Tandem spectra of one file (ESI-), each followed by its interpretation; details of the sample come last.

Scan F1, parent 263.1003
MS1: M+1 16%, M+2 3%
247.0040 46
216.9934 41
150.8854 31
147.0691 27
146.0629 162
146.0370 32
145.0602 999 C5H9N2O3- (*NC(CCC(N)=O)C(=O)O)
129.0246 21
128.0532 95
128.0342 174 C5H6NO3- (*C(CCC(N)=O)C(=O)O)
127.0863 46 C6H11N2O-
127.0489 399
109.0387 107
101.0703 37
101.0622 37
Assignment: C13H16N2O4, seen as [M-H]-; assigned to Phenylacetylglutamine, NC(=O)CCC(NC(=O)Cc1ccccc1)C(=O)O. Class: Carboxylic acids and derivatives. RT 1.5 min. CE 19.
Structure candidates for C13H16N2O4 [M-H]-, most likely first: Phenylacetylglutamine, NC(=O)CCC(NC(=O)Cc1ccccc1)C(=O)O (95%) | none of these (5%)

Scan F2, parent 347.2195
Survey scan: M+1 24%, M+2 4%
347.2180 999 C21H31O4- (precursor)
328.9635 106
306.9818 46
305.2079 38 C19H29O3- loss of C2H2O
302.9777 36
302.2212 156 C20H30O2-•
302.1959 50
301.2122 346
301.1778 109 C19H25O3- loss of C2H6O
294.9006 40
286.1646 44
285.1846 167 C19H25O2- loss of C2H6O2
285.1603 64
271.1609 122
269.1522 812 C18H21O2- loss of C3H10O2
267.1675 52
261.9928 38
240.9873 49
186.9044 37
170.9969 37
118.9914 45
109.0650 86 C7H9O-
Assignment: The ion is C21H31O4-. RT 5.6 min. CE 25.

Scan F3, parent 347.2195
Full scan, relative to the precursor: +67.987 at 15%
347.2188 999 C21H31O4- (precursor)
328.9761 62
317.1720 58 C19H25O4- loss of C2H6
312.9776 46
307.9747 42
305.1535 49
302.2120 38
301.2150 327 C20H29O2- loss of CH2O2
301.1922 127
299.1425 47
290.9939 47
289.1107 78
285.1848 232 C19H25O2- loss of C2H6O2
276.8803 44
271.1678 164 C18H23O2- loss of C3H8O2
269.1515 230 C18H21O2- loss of C3H10O2
254.9858 41
131.0457 54
127.0030 37 C5H3O4-
126.0165 37
118.9397 56
109.0636 64
Assignment: The ion is C21H31O4-. RT 6.0 min. CE 25.

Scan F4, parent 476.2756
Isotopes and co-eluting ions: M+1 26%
443.2790 27
397.2701 66
280.2328 83
279.2292 530 C18H31O2-
254.2180 168
254.1828 39
253.2146 999 C16H29O2-
251.1989 34
242.0795 26
224.0670 85 C7H15NO5P-
214.0479 21
196.0347 60
168.0399 30
152.9942 50 C3H6O5P-
140.0111 50 C2H7NO4P-
Assignment: lysophosphatidylethanolamine; LPE 18:2; C23H44NO7P; [M-H]-. RT 8.3 min. CE 36.

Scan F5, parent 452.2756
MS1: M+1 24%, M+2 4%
435.3031 37
414.9842 48
397.2710 30
330.9824 31
321.2428 30
275.1851 29
262.9880 35
258.1053 38
257.2354 32
256.2332 223
255.2295 999 C16H31O2-
247.1998 35
228.2038 85
228.1776 35
227.1992 589 C14H27O2-
224.0658 60
196.0325 82
162.8368 42
152.9952 66 C3H6O5P-
143.0688 38
140.0115 124 C2H7NO4P-
109.9994 35
Assignment: [M-H]- of LPE 16:0, C21H44NO7P (rule-based lipid annotation). RT 8.5 min. CE 34.

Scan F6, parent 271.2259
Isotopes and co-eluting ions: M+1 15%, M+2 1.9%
271.2260 598 C16H31O3- (precursor)
253.2130 40
250.9849 39
229.0098 23
227.2235 85
226.2205 242
226.1817 39
225.2734 56
225.2200 999 C15H29O- loss of CH2O2
225.1770 60
224.2078 76
223.2049 65 C15H27O- loss of CH4O2
221.1888 42 C15H25O- loss of CH6O2
198.1906 50
116.9831 21
Assignment: Neutral formula C16H32O3 ([M-H]-); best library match 2-hydroxypalmitic acid, SMILES CCCCCCCCCCCCCCC(O)C(=O)O. The isomer 16-hydroxypalmitic acid fits about as well. (Lipids and lipid-like molecules / Fatty Acyls). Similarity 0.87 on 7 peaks. RT 8.7 min. CE 19.

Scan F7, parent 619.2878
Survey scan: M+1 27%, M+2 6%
463.9837 28
367.0338 46
334.9917 28
333.0483 38
315.0484 65 C16H11O7-
305.2416 33
304.2380 106 C20H32O2-•
303.2301 419 C20H31O2-
259.2376 117
259.2036 27
259.0209 87 C6H12O9P-
254.9682 28
242.0140 96
241.0093 522 C6H10O8P-
222.9984 56 C6H8O7P-
205.1225 29
171.0020 74
154.9807 34
152.9941 999 C3H6O5P-
150.9456 44
134.0767 29
108.9861 30
Assignment: [M-H]- of LPI 20:4, C29H49O12P (rule-based lipid annotation). RT 8.8 min. CE 47.

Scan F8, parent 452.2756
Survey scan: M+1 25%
420.0457 26
413.0002 24
324.9775 25
311.2200 37
292.1972 23
256.2341 233
255.2315 999 C16H31O2-
255.1861 56
215.1679 29
197.1523 25
197.0396 27
196.0368 49 C5H11NO5P-
196.0240 43
159.1002 26
155.1063 35
152.9964 55
141.0939 23
140.0106 133 C2H7NO4P-
139.1103 23
126.1019 30
113.0965 31
113.0589 23
Assignment: Lipid: LPE 16:0 (C21H44NO7P, [M-H]-). The spectrum gives chain length, not branching or attachment site. RT 9.0 min. CE 34.

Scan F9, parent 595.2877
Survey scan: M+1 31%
454.9768 29
432.9893 39
427.0468 27
410.9823 50
403.2747 29
327.0210 30
315.0468 131
293.0000 29
282.2506 86
281.2473 578 C18H33O2-
280.2343 210
279.2312 957 C18H31O2-
259.0214 86
255.2283 36
241.0087 397 C6H10O8P-
222.9960 37
217.1168 30
211.0492 35
208.9810 35
162.9745 34
152.9946 999 C3H6O5P-
102.9558 166
Assignment: LPI 18:2, C27H49O12P, [M-H]-; lysophosphatidylinositol by its class-specific fragments. RT 9.2 min. CE 45.

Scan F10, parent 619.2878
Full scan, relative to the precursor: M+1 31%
370.9927 41
352.9945 46
346.9935 50
327.9915 40
315.0493 93 C16H11O7-
315.0203 42
306.2450 144
305.2466 667 C20H33O2-
305.1871 49
304.2338 50
303.2296 384 C20H31O2-
255.9374 63
251.1683 40
242.0145 72
241.0100 999 C6H10O8P-
240.9615 50
198.9992 46 C4H8O7P-
176.9955 39
153.9943 44
152.9945 991 C3H6O5P-
128.9968 49
117.0700 47 C9H9-
Assignment: lysophosphatidylinositol; LPI 20:4; C29H49O12P; [M-H]-. RT 9.4 min. CE 47.

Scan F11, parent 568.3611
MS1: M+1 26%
295.2611 49 C19H35O2-
284.2662 259
283.2629 999 C18H35O2-
281.2432 32
255.2306 32
241.0107 22
224.0688 117 C14H10NO2-
168.0427 33
152.9951 56 C3H6O5P-
Assignment: Lipid LPC 18:0 (C26H54NO7P, [M+HCOO]-); chains and positions are not fixed. RT 9.4 min. CE 43.

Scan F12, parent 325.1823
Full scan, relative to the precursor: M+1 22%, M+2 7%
325.1811 999 C18H29O3S- (precursor)
306.9985 28
281.2829 83
264.9441 56
261.2228 36
256.9797 36
246.9824 51
242.9851 52
240.9794 30
237.0093 39
232.9681 27
228.9924 28
204.9929 28
197.0277 38
185.0248 45
185.0050 43
184.0187 155 C8H8O3S-•
183.9906 41
183.0107 587 C8H7O3S-
155.0121 58
154.9809 61
119.0474 39
Assignment: C18H29O3S-; most likely C18H30O3S as [M-H]-. No structure assigned. Class: Benzene and substituted derivatives. RT 10.0 min. CE 24.
Structure candidates for C18H30O3S [M-H]-, most likely first: Dodecylbenzenesulfonic acid, CCCCCCCCCCCCc1ccc(S(=O)(=O)O)cc1 (29%) | 4-dodecan-3-ylbenzenesulfonic acid, CCCCCCCCCC(CC)c1ccc(S(=O)(=O)O)cc1 (11%) | 2-dodecylbenzenesulfonic acid, CCCCCCCCCCCCc1ccccc1S(=O)(=O)O (6%) | none of these (54%)

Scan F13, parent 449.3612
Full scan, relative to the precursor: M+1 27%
449.3571 499 C28H49O4- (precursor)
434.3736 150
433.3654 160
432.3513 435
431.3491 999 C28H47O3- loss of H2O
413.3392 173 C28H45O2- loss of 2 H2O
406.3725 156
405.3691 427 C27H49O2- loss of CO2
403.3580 98
389.3325 66
388.3621 154
387.3614 442 C27H47O- loss of CH2O3
387.3239 86 C26H43O2- loss of C2H6O2
377.3427 83
328.9816 121
294.2506 66
293.2479 74 C19H33O2-
285.2220 102
281.2481 114
222.1122 85
179.1422 76 C12H19O-
155.0115 95
Assignment: The ion is C28H49O4-. RT 10.0 min. CE 33.

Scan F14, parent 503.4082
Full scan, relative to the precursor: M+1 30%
503.4061 289 C32H55O4- (precursor)
487.4124 128
486.4010 457
486.3166 72
485.3967 999 C32H53O3- loss of H2O
467.3794 112
460.4413 73
460.4244 105
459.4196 91 C31H55O2- loss of CO2
443.4145 105
443.3894 101
442.4147 169 C31H54O-•
441.4055 600 C31H53O- loss of CH2O3
441.3598 87
281.2472 348 C18H33O2-
280.2340 142
279.2316 529 C18H31O2-
242.9851 82
203.1408 70
169.1217 132 C10H17O2-
123.0788 81
113.0563 83
Assignment: Tentative composition C32H55O4-. RT 10.3 min. CE 38.

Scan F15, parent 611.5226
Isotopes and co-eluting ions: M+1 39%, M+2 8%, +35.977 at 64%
559.4739 31
559.4510 36
539.4967 78
538.4899 185
538.4374 74
537.4856 468 C34H65O4- loss of C3H6O2
537.3750 54
534.9913 49
521.4814 49
520.4795 591
519.4736 999 C34H63O3- loss of C3H8O3
475.4816 80
433.3733 40
416.9755 48
388.9720 42
339.3374 36
339.3114 42
296.0013 50
295.2213 60
281.2434 83
224.0672 38
125.1000 61
Assignment: The ion is C37H71O6-. RT 10.8 min. CE 46.

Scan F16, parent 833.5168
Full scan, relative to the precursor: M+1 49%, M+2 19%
391.2195 23
322.2411 23
315.0453 28
297.0338 51
283.2593 21
281.2452 91 C18H33O2-
280.2318 108
279.2311 999 C18H31O2-
259.0159 35
257.2364 39
256.2352 171
255.2308 910 C16H31O2-
253.2131 47
242.0150 32
241.0094 539 C6H10O8P-
240.9795 63
222.9988 118 C6H8O7P-
166.9912 27
153.9994 47
152.9940 339 C3H6O5P-
132.8837 21
130.8876 21
Assignment: phosphatidylinositol; PI 16:0_18:2; C43H79O13P; [M-H]-. RT 10.9 min. CE 64.

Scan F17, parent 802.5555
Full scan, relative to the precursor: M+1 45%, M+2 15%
466.3288 64 C23H49NO6P-
377.2472 32
305.2347 25
304.2354 34
303.2297 147 C20H31O2-
281.2421 107
280.2330 208
279.2295 999 C18H31O2-
259.2405 36
256.2351 116
255.2303 617 C16H31O2-
239.2332 64
224.0665 58 C7H15NO5P-
205.1927 30
178.9880 21
169.0447 25
168.0418 112 C4H11NO4P-
165.1650 24
162.9796 22
152.9926 53
122.0008 32
102.9569 29
Assignment: Lipid PC 34:2 (C42H80NO8P, [M+HCOO]-); chains and positions are not fixed. RT 11.0 min. CE 62.

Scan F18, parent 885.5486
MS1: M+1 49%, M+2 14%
305.2451 69 C20H33O2-
304.2316 119
303.2310 365 C20H31O2-
297.0363 30
285.2706 40
284.2651 175
283.2619 999 C18H35O2-
283.2156 49
281.2471 61 C18H33O2-
259.2379 30
259.0187 65
242.0105 28
241.0098 526 C6H10O8P-
222.9985 60 C6H8O7P-
152.9946 301 C3H6O5P-
152.9679 24
Assignment: phosphatidylinositol; PI 18:0_20:4; C47H83O13P; [M-H]-. RT 11.0 min. CE 68.

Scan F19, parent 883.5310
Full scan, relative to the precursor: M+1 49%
315.0470 30
305.2441 24
304.2331 58
303.2310 329 C20H31O2-
284.2660 145
283.2622 999 C18H35O2-
281.2451 54 C18H33O2-
259.2413 43 C19H31-
259.0192 61 C6H12O9P-
242.0133 27
241.0103 594 C6H10O8P-
223.0004 86 C6H8O7P-
152.9942 302 C3H6O5P-
Assignment: Fragments are those of a phosphatidylinositol. Mass fits PI 18:1_20:4, C47H81O13P, as [M-H]-. RT 11.1 min. CE 68.

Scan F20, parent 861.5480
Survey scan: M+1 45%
307.2611 40 C20H35O2-
285.2678 29
284.2657 189
283.2628 999 C18H35O2-
282.2467 38
281.2457 184 C18H33O2-
280.2365 151
279.2311 626 C18H31O2-
279.1939 40
259.0143 27
255.2328 40
242.0142 46
241.0087 360 C6H10O8P-
240.9792 21
222.9982 127 C6H8O7P-
222.9655 20
152.9940 268 C3H6O5P-
Assignment: Fragments are those of a phosphatidylinositol. Mass fits PI 18:0_18:2, C45H83O13P, as [M-H]-. Chain lengths come from the fragments; sn-positions and double-bond positions are open. RT 11.3 min. CE 66.

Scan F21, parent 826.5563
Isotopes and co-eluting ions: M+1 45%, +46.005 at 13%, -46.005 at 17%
492.3452 109
403.2536 65
331.2498 53
306.2504 137
305.2465 551 C20H33O2-
304.2330 165
303.2300 718 C20H31O2-
283.2622 232 C18H35O2-
281.2478 361 C18H33O2-
280.2265 81 C17H30NO2-
279.2310 999 C18H31O2-
259.2361 62
257.2371 52
256.2323 174
255.2313 945 C16H31O2-
239.2297 55
233.0236 49
224.0684 117 C7H15NO5P-
211.1608 51
196.0352 53 C5H11NO5P-
168.0411 660 C4H11NO4P-
168.0178 53
Assignment: The ion is C45H81NO10P-. Class: Glycerophospholipids. RT 11.3 min. CE 64.

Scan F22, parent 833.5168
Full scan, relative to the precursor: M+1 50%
297.0362 33
284.2630 31
283.2630 156 C18H35O2-
283.2085 42
282.2451 82
281.2465 591 C18H33O2-
280.2365 115
279.2299 579 C18H31O2-
269.2477 41 C17H33O2-
259.0166 36
256.2349 144
255.2300 999 C16H31O2-
253.2145 72 C16H29O2-
242.0160 28
241.0105 399 C6H10O8P-
240.9763 63
222.9982 99 C6H8O7P-
168.0417 157 C8H8O4-•
168.0268 27
152.9935 406
134.9834 27
113.0216 27
Assignment: [M-H]- of PI 16:0_18:2, C43H79O13P (rule-based lipid annotation). RT 11.3 min. CE 64.

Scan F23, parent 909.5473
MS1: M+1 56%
600.9684 34
448.9899 27
374.0643 33
331.2597 36
329.2419 35
315.0470 29
309.2673 59
303.2338 34
297.0340 45 C9H14O9P-
284.2621 161
283.2619 999 C18H35O2-
282.9806 30
267.0055 61
259.0181 40
248.9539 32
242.0133 41
241.0090 541 C6H10O8P-
222.9985 51 C6H8O7P-
159.0643 30
152.9938 360 C3H6O5P-
124.9779 32
121.1014 43 C9H13-
Assignment: PI 40:6, C49H83O13P, [M-H]-; phosphatidylinositol by its class-specific fragments. RT 11.4 min. CE 70.3.

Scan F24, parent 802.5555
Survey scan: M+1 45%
492.3280 43 C28H46NO6-
474.3328 41 C25H49NO5P-
466.3293 39
394.0116 37
306.2507 74
305.2433 118
303.2290 195 C20H31O2-
283.2629 54 C18H35O2-
282.9742 37
282.2485 91
281.2464 838 C18H33O2-
280.2321 148
279.2301 999 C18H31O2-
256.2286 92
255.2314 638 C16H31O2-
253.2082 50
224.0668 100 C7H15NO5P-
168.0422 605 C4H11NO4P-
162.9764 46
152.9926 43
147.0867 38
117.0623 38
Assignment: Lipid PC 34:2 (C42H80NO8P, [M+HCOO]-); chains and positions are not fixed. RT 11.5 min. CE 62.

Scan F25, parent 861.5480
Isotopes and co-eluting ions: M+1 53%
476.9756 53
460.9839 44
448.9744 53
446.9168 41
373.9696 45
284.2652 189
283.2605 999 C18H35O2-
282.2495 47
281.2453 475 C18H33O2-
280.2345 244
279.2297 763 C18H31O2-
277.9551 42
259.0224 79 C13H7O6-
255.2216 83
241.0101 543 C6H10O8P-
240.9798 58
222.9972 140
170.9877 96
169.0452 92
168.0419 560 C8H8O4-•
154.9893 44 C6H4O3P-
152.9948 243 C3H6O5P-
Assignment: PI 36:2, C45H83O13P, [M-H]-; phosphatidylinositol by its class-specific fragments. RT 11.8 min. CE 66.

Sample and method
Sample origin: Homo sapiens
Mass spectrometer: Agilent 6550 QTOF
Preparation in this study: Chloroform-methanol (2:1) extraction split into aqueous and organic fractions, reconstituted in methanol-water with reserpine internal standard; HILIC and RPLC on Agilent 6550 Q-TOF, positive and negative ionization.
Method: RPLC negative mode
Material: follicular fluid
This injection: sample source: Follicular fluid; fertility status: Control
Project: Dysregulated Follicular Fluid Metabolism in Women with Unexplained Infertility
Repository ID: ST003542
